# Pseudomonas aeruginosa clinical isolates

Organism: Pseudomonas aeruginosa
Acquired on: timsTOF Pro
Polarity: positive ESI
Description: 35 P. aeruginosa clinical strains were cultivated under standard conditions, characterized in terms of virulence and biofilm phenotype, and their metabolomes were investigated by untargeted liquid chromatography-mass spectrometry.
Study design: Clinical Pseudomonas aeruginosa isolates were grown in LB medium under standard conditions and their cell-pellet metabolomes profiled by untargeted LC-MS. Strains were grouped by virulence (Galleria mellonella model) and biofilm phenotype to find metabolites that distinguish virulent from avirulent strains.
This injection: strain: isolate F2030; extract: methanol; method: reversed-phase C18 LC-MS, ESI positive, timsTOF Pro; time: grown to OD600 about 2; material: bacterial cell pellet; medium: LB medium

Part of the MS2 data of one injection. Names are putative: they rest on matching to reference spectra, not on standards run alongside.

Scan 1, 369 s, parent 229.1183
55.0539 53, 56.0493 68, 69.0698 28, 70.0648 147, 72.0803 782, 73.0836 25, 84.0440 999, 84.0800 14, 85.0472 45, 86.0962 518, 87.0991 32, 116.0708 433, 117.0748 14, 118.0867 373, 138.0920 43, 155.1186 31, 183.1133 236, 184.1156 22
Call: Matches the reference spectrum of Pyroglutamylvaline. Formula C10H16N2O4, ion [M+H]+, structure N1C(=O)CCC1C(=O)NC(C(=O)O)C(C)C.
Annotated peaks: m/z 183.1133 C9H15N2O2+ loss of CH2O2; m/z 155.1186 C8H15N2O+ loss of C2H2O3; m/z 138.0920 C8H12NO+ loss of C2H5NO3; m/z 118.0867 C5H12NO2+ loss of C5H5NO2; m/z 116.0708 C5H10NO2+ loss of C5H7NO2; m/z 86.0962 C5H12N+ loss of C5H5NO4; m/z 84.0440 C4H6NO+ (*C1CCC(=O)N1); m/z 72.0803 C4H10N+ valine immonium; m/z 70.0648 C4H8N+ pyrrolinium (proline/pyrrolidine immonium); m/z 69.0698 C5H9+ loss of C5H8N2O4; m/z 56.0493 C3H6N+ loss of C7H11NO4; m/z 55.0539 C4H7+ loss of C6H10N2O4

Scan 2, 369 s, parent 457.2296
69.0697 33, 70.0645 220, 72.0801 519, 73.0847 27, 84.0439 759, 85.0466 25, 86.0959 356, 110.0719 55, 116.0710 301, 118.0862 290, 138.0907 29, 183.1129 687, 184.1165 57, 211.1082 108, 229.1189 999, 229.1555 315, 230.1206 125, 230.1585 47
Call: Composition C20H33N4O8+; not identified further. (p = 0.92).
Annotated peaks: m/z 229.1555 C11H21N2O3+; m/z 229.1189 C10H17N2O4+; m/z 211.1082 C10H15N2O3+; m/z 183.1129 C9H15N2O2+; m/z 118.0862 C5H12NO2+; m/z 116.0710 C5H10NO2+; m/z 110.0719 C5H8N3+; m/z 86.0959 C5H12N+; m/z 84.0439 C4H6NO+; m/z 72.0801 C4H10N+; m/z 70.0645 C4H8N+

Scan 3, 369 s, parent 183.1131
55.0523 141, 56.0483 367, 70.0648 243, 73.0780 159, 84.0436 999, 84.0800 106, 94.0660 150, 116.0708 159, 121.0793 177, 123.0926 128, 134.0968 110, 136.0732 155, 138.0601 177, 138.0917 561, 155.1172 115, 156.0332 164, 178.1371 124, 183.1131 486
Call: Composition C9H15N2O2+; not identified further. (p = 0.91).
Annotated peaks: m/z 183.1131 C9H15N2O2+ (precursor); m/z 155.1172 C8H15N2O+ loss of CO; m/z 138.0917 C8H12NO+ loss of CH3NO; m/z 123.0926 C7H11N2+ loss of C2H4O2; m/z 116.0708 C5H10NO2+ loss of C4H5N; m/z 94.0660 C6H8N+ loss of C3H7NO2; m/z 84.0800 C5H10N+ loss of C4H5NO2; m/z 84.0436 C4H6NO+ loss of C5H9NO; m/z 70.0648 C4H8N+ loss of C5H7NO2

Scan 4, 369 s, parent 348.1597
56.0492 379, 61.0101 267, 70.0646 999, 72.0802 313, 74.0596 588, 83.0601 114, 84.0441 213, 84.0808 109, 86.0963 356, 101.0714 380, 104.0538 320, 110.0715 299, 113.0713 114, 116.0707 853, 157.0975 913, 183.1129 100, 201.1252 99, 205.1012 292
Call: Ion C14H26N3O5S+, likely [M+H]+ of C14H25N3O5S; structure open. Class: Carboxylic acids and derivatives. (p = 0.99).
Candidates for C14H25N3O5S [M+H]+, with the chance of each: Thr-Met-Pro, CSCCC(NC(=O)C(N)C(C)O)C(=O)N1CCCC1C(=O)O (47%); something else (53%)
Annotated peaks: m/z 205.1012 C8H17N2O2S+ loss of C6H9NO3; m/z 183.1129 C9H15N2O2+ loss of C5H11NO3S; m/z 157.0975 C7H13N2O2+ loss of C7H13NO3S; m/z 116.0707 C5H10NO2+; m/z 113.0713 C5H9N2O+; m/z 110.0715 C5H8N3+; m/z 104.0538 C4H10NS+; m/z 101.0714 C4H9N2O+; m/z 86.0963 C5H12N+; m/z 84.0808 C5H10N+; m/z 84.0441 C4H6NO+; m/z 83.0601 C4H7N2+; m/z 74.0596 C3H8NO+; m/z 72.0802 C4H10N+; m/z 70.0646 C4H8N+; m/z 61.0101 C2H5S+; m/z 56.0492 C3H6N+

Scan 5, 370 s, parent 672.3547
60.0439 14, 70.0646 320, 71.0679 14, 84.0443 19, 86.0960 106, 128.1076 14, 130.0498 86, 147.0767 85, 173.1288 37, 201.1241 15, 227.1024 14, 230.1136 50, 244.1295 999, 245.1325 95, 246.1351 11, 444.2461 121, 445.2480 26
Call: Ion C29H50N7O11+, likely [M+H]+ of C29H49N7O11; structure open. (p = 0.91).
Annotated peaks: m/z 444.2461 C19H34N5O7+; m/z 244.1295 C10H18N3O4+; m/z 230.1136 C9H16N3O4+; m/z 147.0767 C5H11N2O3+; m/z 130.0498 C5H8NO3+; m/z 86.0960 C5H12N+; m/z 70.0646 C4H8N+
